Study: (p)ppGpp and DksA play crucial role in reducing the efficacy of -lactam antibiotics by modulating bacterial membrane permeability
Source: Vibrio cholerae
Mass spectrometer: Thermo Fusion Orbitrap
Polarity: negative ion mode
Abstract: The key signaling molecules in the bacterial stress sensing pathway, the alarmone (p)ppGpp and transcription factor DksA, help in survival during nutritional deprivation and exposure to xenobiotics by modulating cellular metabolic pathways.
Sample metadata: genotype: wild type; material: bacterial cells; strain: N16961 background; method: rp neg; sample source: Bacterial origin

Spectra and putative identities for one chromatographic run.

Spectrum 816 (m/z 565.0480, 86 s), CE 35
msms = {69.067: 86, 78.959: (548, "O3P-"), 96.969: (366, "H2O4P-"), 111.020: (101, "C4H3N2O2-"), 136.139: 83, 158.925: 163, 178.137: 74, 211.001: (94, "C5H8O7P-"), 215.951: 81, 241.012: (164, "C6H10O8P-"), 323.029: (999, "C9H12N2O9P-"), 565.048: (396, "C15H23N2O17P2- precursor")}
Annotation?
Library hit: Uridine diphosphate glucose; C15H24N2O17P2; [M-H]-; O=c1nc(O)ccn1C1OC(COP(=O)(O)OP(=O)(O)OC2OC(CO)C(O)C(O)C2O)C(O)C1O. Regioisomers cannot be ruled out by MS2. Compound class: Nucleosides, nucleotides, and analogues / Pyrimidine nucleotides.

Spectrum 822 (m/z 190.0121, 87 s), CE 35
msms = {57.962: 86, 58.959: 141, 61.988: 320, 78.035: (110, "C5H4N-"), 85.029: (88, "C4H5O2-"), 87.008: (201, "C3H3O3-"), 101.952: 136, 102.949: 467, 111.008: (383, "C5H3O3- loss of C2H2NNaO"), 122.024: (999, "C6H4NO2- loss of CHNaO2"), 127.870: 83, 133.999: 62, 143.865: 688, 161.875: 145, 187.064: 67}
Annotation?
Composition C7H5NNaO4-; not identified further. Another ion of the same compound would help confirm this. Estimated probability 0.98.

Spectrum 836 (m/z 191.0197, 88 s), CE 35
msms = {58.959: 37, 67.019: 40, 85.029: (308, "C4H5O2-"), 87.009: (560, "C3H3O3-"), 102.949: 155, 111.009: (999, "C5H3O3- loss of CH4O4"), 129.019: (44, "C5H5O4- loss of CH2O3"), 191.020: (60, "C6H7O7- precursor")}
What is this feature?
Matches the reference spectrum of Citric acid. Formula C6H8O7, ion [M-H]-, structure O=C(O)CC(O)(CC(=O)O)C(=O)O. Class: Carboxylic acids and derivatives.

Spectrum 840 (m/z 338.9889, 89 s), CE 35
msms = {78.959: (440, "O3P-"), 96.969: (999, "H2O4P-"), 158.925: 51, 176.936: 48, 241.012: (94, "C6H10O8P- loss of H3PO4"), 338.989: (79, "C6H13O12P2- precursor")}
Identity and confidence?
Ion C6H13O12P2-, likely [M-H]- of C6H14O12P2; structure open. Class: Organooxygen compounds. Estimated probability 0.99.
Ranked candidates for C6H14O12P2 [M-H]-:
- Fosfructose, O=P(O)(O)OCC1OC(O)(COP(=O)(O)O)C(O)C1O, p=30%
- 1,6-di-O-phosphono-fructose, O=C(COP(=O)(O)O)C(O)C(O)C(O)COP(=O)(O)O, p=14%
- Fructose 2,6-bisphosphate, O=P(O)(O)OCC1OC(CO)(OP(=O)(O)O)C(O)C1O, p=13%
- other, p=43%

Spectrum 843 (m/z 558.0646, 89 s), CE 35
msms = {78.959: (999, "O3P-"), 96.969: (400, "H2O4P-"), 117.107: 57, 121.924: 61, 134.047: (93, "C5H4N5-"), 134.880: 64, 158.925: 159, 211.001: 102, 270.251: 58, 272.958: 76, 279.783: 60, 346.056: (981, "C10H13N5O7P-"), 457.870: 69, 558.065: (669, "C15H22N5O14P2- precursor")}
What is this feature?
C15H23N5O14P2, seen as [M-H]-. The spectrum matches Adenosine 5'-diphosphoribose, O1C(O)C(O)C(O)C1COP(=O)(O)OP(=O)(O)OCC1OC(n2cnc3c(N)ncnc32)C(O)C1O (MSI level 2). The isomer Nc1ncnc2c1ncn2C1OC(COP(=O)(O)OP(=O)(O)OCC(O)C(O)C(O)C=O)C(O)C1O fits about as well. Compound class: Nucleosides, nucleotides, and analogues / Purine nucleotides.

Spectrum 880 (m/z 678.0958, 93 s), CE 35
msms = {61.984: 121, 78.959: (999, "O3P-"), 96.923: 121, 96.969: (156, "H2O4P-"), 111.019: (167, "C4H3N2O2-"), 158.925: 781, 175.215: 131, 242.130: (129, "C14H16N3O-"), 263.787: 146, 272.957: 555, 282.038: (211, "C8H13NO8P-"), 318.026: 134, 384.985: 471, 402.994: 412, 591.423: 164, 617.221: 162, 678.095: (708, "C20H30N3O19P2- precursor")}
What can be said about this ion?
Ion C20H30N3O19P2-, likely [M-H]- of C20H31N3O19P2; structure open. Estimated probability 0.96.
Ranked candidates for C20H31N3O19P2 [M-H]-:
- UDP-N-acetylmuramic acid, CC(=O)NC1C(OP(=O)(O)OP(=O)(O)OCC2OC(n3ccc(=O)[nH]c3=O)C(O)C2O)OC(CO)C(O)C1OC(C)C(=O)O, p=51%
- CC(=O)NC1C(OP(=O)(O)OP(=O)(O)OCC2OC(n3ccc(=O)[nH]c3=O)C(O)C2O)OC(CO)C(O)C1OC(=O)CCO, p=7%
- other, p=42%

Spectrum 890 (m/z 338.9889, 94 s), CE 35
msms = {78.959: (422, "O3P-"), 96.969: (999, "H2O4P-"), 138.980: 37, 150.980: (40, "C3H4O5P-"), 158.925: 63, 176.935: 37, 241.012: (77, "C6H10O8P- loss of H3PO4"), 338.987: (70, "C6H13O12P2- precursor")}
What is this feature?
Ion C6H13O12P2-, likely [M-H]- of C6H14O12P2; structure open. Class: Organooxygen compounds. Estimated probability 0.99.
Ranked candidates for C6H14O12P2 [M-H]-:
- Fosfructose, O=P(O)(O)OCC1OC(O)(COP(=O)(O)O)C(O)C1O, p=30%
- 1,6-di-O-phosphono-fructose, O=C(COP(=O)(O)O)C(O)C(O)C(O)COP(=O)(O)O, p=14%
- Fructose 2,6-bisphosphate, O=P(O)(O)OCC1OC(CO)(OP(=O)(O)O)C(O)C1O, p=13%
- other, p=43%

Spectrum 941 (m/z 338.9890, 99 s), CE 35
msms = {78.959: (414, "O3P-"), 96.969: (999, "H2O4P-"), 158.925: 57, 176.936: 50, 241.011: (74, "C6H10O8P- loss of H3PO4"), 338.989: (51, "C6H13O12P2- precursor")}
Which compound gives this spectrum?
Ion C6H13O12P2-, likely [M-H]- of C6H14O12P2; structure open. Estimated probability 0.99.
Ranked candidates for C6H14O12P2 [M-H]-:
- Fosfructose, O=P(O)(O)OCC1OC(O)(COP(=O)(O)O)C(O)C1O, p=30%
- 1,6-di-O-phosphono-fructose, O=C(COP(=O)(O)O)C(O)C(O)C(O)COP(=O)(O)O, p=14%
- Fructose 2,6-bisphosphate, O=P(O)(O)OCC1OC(CO)(OP(=O)(O)O)C(O)C1O, p=13%
- other, p=43%
